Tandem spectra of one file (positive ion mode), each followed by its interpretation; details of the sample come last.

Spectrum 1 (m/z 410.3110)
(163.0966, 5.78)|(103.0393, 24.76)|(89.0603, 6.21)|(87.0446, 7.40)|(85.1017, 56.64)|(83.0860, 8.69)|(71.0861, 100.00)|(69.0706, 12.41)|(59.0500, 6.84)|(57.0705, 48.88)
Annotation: Likely formula C20H40O7 ([M+NH4]+, ion C20H44NO7+). Estimated probability 0.91. Observed at 9.7 min.
Assigned peaks: 163.0966 = C7H15O4+; 103.0393 = C4H7O3+; 89.0603 = C4H9O2+; 87.0446 = C4H7O2+; 85.1017 = C6H13+; 83.0860 = C6H11+; 71.0861 = C5H11+; 69.0706 = C5H9+; 59.0500 = C3H7O+; 57.0705 = C4H9+

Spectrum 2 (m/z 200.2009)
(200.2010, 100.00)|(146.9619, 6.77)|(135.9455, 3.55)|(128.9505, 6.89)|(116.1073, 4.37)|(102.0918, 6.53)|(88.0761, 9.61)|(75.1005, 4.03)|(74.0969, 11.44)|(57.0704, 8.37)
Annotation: Likely formula C12H25NO ([M+H]+, ion C12H26NO+). Estimated probability 0.92. Observed at 9.8 min.
Assigned peaks: 200.2010 = C12H26NO+ precursor; 116.1073 = C6H14NO+; 102.0918 = C5H12NO+; 88.0761 = C4H10NO+; 74.0969 = C4H12N+; 57.0704 = C4H9+

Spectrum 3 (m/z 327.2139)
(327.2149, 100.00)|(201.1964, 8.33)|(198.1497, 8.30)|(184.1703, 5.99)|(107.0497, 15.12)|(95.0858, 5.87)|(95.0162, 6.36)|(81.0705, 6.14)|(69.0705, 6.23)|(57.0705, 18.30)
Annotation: Likely formula C16H32O5 ([M+Na]+, ion C16H32NaO5+). This ion alone may not settle the call. Estimated probability 0.92. Observed at 9.8 min.
Assigned peaks: 327.2149 = C16H32NaO5+ precursor; 107.0497 = C7H7O+; 95.0858 = C7H11+; 81.0705 = C6H9+; 69.0705 = C5H9+; 57.0705 = C4H9+

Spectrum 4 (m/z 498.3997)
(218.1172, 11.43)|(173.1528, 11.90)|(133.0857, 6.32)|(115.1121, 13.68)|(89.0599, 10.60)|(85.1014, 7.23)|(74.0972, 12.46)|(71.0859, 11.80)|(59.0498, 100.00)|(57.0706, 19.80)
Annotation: Likely formula C25H52O8 ([M+NH4]+, ion C25H56NO8+). Estimated probability 0.95. Observed at 9.9 min.
Assigned peaks: 173.1528 = C10H21O2+; 133.0857 = C6H13O3+; 115.1121 = C7H15O+; 89.0599 = C4H9O2+; 85.1014 = C6H13+; 71.0859 = C5H11+; 59.0498 = C3H7O+; 57.0706 = C4H9+
Possible structures for C25H52O8 [M+NH4]+ (probability): CCCCOCC(C)OCC(C)OCC(C)OCC(C)OCC(C)OCC(C)OCC(C)O 0.36; CCCCOC(C)COC(C)COC(C)COC(C)COC(C)COC(C)COC(C)CO 0.07; CCC(C)OCC(C)OCC(C)OCC(C)OCC(C)OCC(C)OCC(C)OCC(C)O 0.05; CC(C)COC(C)COC(C)COC(C)COC(C)COC(C)COC(C)COC(C)CO 0.04; not listed 0.48

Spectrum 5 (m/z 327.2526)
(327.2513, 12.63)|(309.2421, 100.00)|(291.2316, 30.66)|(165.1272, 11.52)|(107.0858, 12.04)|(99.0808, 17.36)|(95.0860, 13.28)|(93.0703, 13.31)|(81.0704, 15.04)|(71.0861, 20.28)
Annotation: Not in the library, but it fragments like FA 18:2;O offset by +30.0106 = +CH2O. (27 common, 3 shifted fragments) That gives C19H34O4 ([M+H]+). Treat the relationship as a lead only. Observed at 9.9 min.
Assigned peaks: 327.2513 = C19H35O4+ precursor; 309.2421 = C19H33O3+; 291.2316 = C19H31O2+; 165.1272 = C11H17O+; 107.0858 = C8H11+; 99.0808 = C6H11O+; 95.0860 = C7H11+; 93.0703 = C7H9+; 81.0704 = C6H9+; 71.0861 = C5H11+

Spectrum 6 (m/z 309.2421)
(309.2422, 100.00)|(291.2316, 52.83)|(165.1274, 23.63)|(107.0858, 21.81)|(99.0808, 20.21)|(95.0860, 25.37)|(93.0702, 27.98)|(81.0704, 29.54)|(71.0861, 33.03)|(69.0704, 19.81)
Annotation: Ion formula C19H33O3+; adduct and structure open. Estimated probability 1.00. May be an in-source fragment of scan 5. Observed at 9.9 min.
Assigned peaks: 309.2422 = C19H33O3+ precursor; 291.2316 = C19H31O2+; 165.1274 = C11H17O+; 107.0858 = C8H11+; 99.0808 = C6H11O+; 95.0860 = C7H11+; 93.0702 = C7H9+; 81.0704 = C6H9+; 71.0861 = C5H11+; 69.0704 = C5H9+

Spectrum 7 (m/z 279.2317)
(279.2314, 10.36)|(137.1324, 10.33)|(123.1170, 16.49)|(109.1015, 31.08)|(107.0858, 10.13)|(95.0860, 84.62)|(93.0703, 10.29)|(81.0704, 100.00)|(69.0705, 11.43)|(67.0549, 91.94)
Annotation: Ion formula C18H31O2+; adduct and structure open. Estimated probability 1.00. Observed at 9.9 min.
Assigned peaks: 279.2314 = C18H31O2+ precursor; 137.1324 = C10H17+; 123.1170 = C9H15+; 109.1015 = C8H13+; 107.0858 = C8H11+; 95.0860 = C7H11+; 93.0703 = C7H9+; 81.0704 = C6H9+; 69.0705 = C5H9+; 67.0549 = C5H7+

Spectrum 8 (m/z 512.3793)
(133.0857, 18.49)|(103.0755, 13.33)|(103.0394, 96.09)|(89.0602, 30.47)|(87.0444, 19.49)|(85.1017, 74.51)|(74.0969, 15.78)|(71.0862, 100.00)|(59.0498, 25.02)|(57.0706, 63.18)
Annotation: Likely formula C25H50O9 ([M+NH4]+, ion C25H54NO9+). Likely class: Carboxylic acids and derivatives. Estimated probability 0.98. Observed at 10.0 min.
Assigned peaks: 133.0857 = C6H13O3+; 103.0755 = C5H11O2+; 103.0394 = C4H7O3+; 89.0602 = C4H9O2+; 87.0444 = C4H7O2+; 85.1017 = C6H13+; 71.0862 = C5H11+; 59.0498 = C3H7O+; 57.0706 = C4H9+

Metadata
Source given for the study: environmental samples
Instrument: Q Exactive HF
Preparation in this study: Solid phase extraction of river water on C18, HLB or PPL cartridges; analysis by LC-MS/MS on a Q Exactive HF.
Material: river water dissolved organic matter
Extract: C18 solid phase extraction
Dataset: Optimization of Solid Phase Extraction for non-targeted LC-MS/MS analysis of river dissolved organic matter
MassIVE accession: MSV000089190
